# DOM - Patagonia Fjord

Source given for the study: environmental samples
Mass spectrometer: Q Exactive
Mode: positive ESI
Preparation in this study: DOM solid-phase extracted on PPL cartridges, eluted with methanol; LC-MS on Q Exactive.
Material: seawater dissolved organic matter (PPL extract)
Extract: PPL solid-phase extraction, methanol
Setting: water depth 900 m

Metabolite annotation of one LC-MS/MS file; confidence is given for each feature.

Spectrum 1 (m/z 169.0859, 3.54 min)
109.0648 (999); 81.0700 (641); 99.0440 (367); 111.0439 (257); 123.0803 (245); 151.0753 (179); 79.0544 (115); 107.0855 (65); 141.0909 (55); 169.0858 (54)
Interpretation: The ion is C9H13O3+.
Assigned peaks: 79.0544 C6H7+ loss of C3H6O3; 81.0700 C6H9+ loss of C3H4O3; 99.0440 C5H7O2+ loss of C4H6O; 107.0855 C8H11+ loss of CH2O3; 109.0648 C7H9O+ loss of C2H4O2; 111.0439 C6H7O2+ loss of C3H6O; 141.0909 C8H13O2+ loss of CO; 151.0753 C9H11O2+ loss of H2O; 169.0858 precursor

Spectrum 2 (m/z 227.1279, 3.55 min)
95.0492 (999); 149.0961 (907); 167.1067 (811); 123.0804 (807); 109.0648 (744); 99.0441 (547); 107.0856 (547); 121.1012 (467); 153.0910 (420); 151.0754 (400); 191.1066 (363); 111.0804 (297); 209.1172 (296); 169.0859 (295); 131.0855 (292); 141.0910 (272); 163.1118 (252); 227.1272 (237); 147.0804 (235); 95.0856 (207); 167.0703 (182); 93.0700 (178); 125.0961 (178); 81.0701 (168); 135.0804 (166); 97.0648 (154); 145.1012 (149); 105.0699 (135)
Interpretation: The ion is C12H19O4+.
Assigned peaks: 81.0701 C6H9+; 93.0700 C7H9+; 95.0492 C6H7O+; 95.0856 C7H11+; 97.0648 C6H9O+; 99.0441 C5H7O2+; 105.0699 C8H9+; 107.0856 C8H11+; 109.0648 C7H9O+; 111.0804 C7H11O+; 131.0855 C10H11+ loss of C2H8O4; 141.0910 C8H13O2+ loss of C4H6O2; 147.0804 C10H11O+ loss of C2H8O3; 151.0754 C9H11O2+ loss of C3H8O2; 153.0910 C9H13O2+ loss of C3H6O2; 163.1118 C11H15O+ loss of CH2O2 + H2O; 167.0703 C9H11O3+ loss of C3H8O; 167.1067 C10H15O2+ loss of C2H4O2; 169.0859 C9H13O3+ loss of C3H6O; 191.1066 C12H15O2+ loss of 2 H2O; 209.1172 C12H17O3+ loss of H2O; 227.1272 precursor

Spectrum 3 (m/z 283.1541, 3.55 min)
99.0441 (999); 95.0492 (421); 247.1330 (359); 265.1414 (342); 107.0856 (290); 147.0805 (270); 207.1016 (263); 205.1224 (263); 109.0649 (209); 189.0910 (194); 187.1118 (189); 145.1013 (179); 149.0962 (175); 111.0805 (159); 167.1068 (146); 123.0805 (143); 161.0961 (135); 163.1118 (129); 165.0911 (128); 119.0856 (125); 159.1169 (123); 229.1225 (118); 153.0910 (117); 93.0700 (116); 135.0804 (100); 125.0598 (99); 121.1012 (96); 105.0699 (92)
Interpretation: The ion is C15H23O5+.
Assigned peaks: 93.0700 C7H9+; 95.0492 C6H7O+; 99.0441 C5H7O2+; 105.0699 C8H9+; 107.0856 C8H11+; 109.0649 C7H9O+; 111.0805 C7H11O+; 119.0856 C9H11+; 125.0598 C7H9O2+; 147.0805 C10H11O+; 153.0910 C9H13O2+; 159.1169 C12H15+; 161.0961 C11H13O+; 163.1118 C11H15O+; 165.0911 C10H13O2+; 167.1068 C10H15O2+; 187.1118 C13H15O+ loss of C2H8O4; 189.0910 C12H13O2+ loss of C3H10O3; 205.1224 C13H17O2+ loss of C2H6O3; 207.1016 C12H15O3+ loss of C3H8O2; 229.1225 C15H17O2+ loss of 3 H2O; 247.1330 C15H19O3+ loss of 2 H2O

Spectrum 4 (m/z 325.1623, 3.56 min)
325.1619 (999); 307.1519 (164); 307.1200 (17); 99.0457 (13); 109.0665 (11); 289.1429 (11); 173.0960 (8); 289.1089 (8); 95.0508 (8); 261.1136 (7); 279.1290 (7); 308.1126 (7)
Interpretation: The ion is C15H26NaO6+.
Assigned peaks: 173.0960 C12H13O+; 307.1519 C15H24NaO5+ loss of H2O; 325.1619 precursor

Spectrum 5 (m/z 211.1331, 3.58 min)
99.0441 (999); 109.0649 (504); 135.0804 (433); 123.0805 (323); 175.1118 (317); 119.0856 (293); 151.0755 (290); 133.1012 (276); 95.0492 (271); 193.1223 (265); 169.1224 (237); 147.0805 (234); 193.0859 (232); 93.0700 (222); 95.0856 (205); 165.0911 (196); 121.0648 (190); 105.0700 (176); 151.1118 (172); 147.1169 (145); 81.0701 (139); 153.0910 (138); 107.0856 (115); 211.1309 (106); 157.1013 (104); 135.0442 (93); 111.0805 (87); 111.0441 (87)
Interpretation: The ion is C12H19O3+.
Assigned peaks: 81.0701 C6H9+; 93.0700 C7H9+; 95.0492 C6H7O+; 95.0856 C7H11+; 99.0441 C5H7O2+; 105.0700 C8H9+; 107.0856 C8H11+; 109.0649 C7H9O+; 111.0441 C6H7O2+; 111.0805 C7H11O+; 119.0856 C9H11+ loss of C3H8O3; 147.0805 C10H11O+ loss of C2H8O2; 147.1169 C11H15+ loss of CH2O2 + H2O; 151.0755 C9H11O2+ loss of C3H8O; 151.1118 C10H15O+ loss of C2H4O2; 153.0910 C9H13O2+ loss of C3H6O; 157.1013 C12H13+ loss of 3 H2O; 165.0911 C10H13O2+ loss of C2H6O; 169.1224 C10H17O2+ loss of C2H2O; 175.1118 C12H15O+ loss of 2 H2O; 193.1223 C12H17O2+ loss of H2O; 211.1309 precursor
